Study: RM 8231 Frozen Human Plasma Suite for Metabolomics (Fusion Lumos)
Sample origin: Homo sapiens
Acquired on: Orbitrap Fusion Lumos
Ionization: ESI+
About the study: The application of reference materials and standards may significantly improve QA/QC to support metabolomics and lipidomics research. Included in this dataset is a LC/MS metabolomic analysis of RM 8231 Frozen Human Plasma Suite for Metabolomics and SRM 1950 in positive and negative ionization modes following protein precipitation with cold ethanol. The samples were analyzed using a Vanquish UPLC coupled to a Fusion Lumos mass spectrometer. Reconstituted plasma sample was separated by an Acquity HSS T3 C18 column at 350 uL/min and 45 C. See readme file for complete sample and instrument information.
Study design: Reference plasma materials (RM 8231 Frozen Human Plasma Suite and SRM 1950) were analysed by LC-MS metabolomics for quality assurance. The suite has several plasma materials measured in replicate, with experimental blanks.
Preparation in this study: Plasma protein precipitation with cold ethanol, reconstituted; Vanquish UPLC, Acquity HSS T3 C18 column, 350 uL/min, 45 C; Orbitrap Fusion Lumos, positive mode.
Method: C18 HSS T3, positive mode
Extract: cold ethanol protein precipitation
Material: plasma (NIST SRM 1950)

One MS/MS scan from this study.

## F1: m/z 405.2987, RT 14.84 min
55.0538 / 8 <C4H7+>
57.0695 / 80 <C4H9+>
67.0537 / 20 <C5H7+>
69.0694 / 10 <C5H9+>
71.0850 / 100 <C5H11+>
79.0540 / 3
81.0692 / 22 <C6H9+>
81.9099 / 3
83.0849 / 8 <C6H11+>
85.1005 / 25 <C6H13+>
93.0690 / 5 <C7H9+>
95.0848 / 24 <C7H11+>
97.1007 / 6 <C7H13+>
105.0692 / 3
107.0851 / 3
109.1005 / 13 <C8H13+>
119.0848 / 2
121.1010 / 5 <C9H13+>
123.1162 / 7 <C9H15+>
131.0852 / 5 <C10H11+>
133.1001 / 3
135.1161 / 4
137.1315 / 4
143.0005 / 3
149.0224 / 81 <C8H5O3+>
149.1316 / 4 <C11H17+>
151.1473 / 5 <C11H19+>
159.8339 / 2
173.0085 / 4
173.1306 / 3
177.0049 / 3
237.1838 / 2
307.2603 / 3
327.2556 / 3
346.1913 / 2
363.2787 / 11

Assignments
F1 (405.2987): The ion is C25H41O4+.
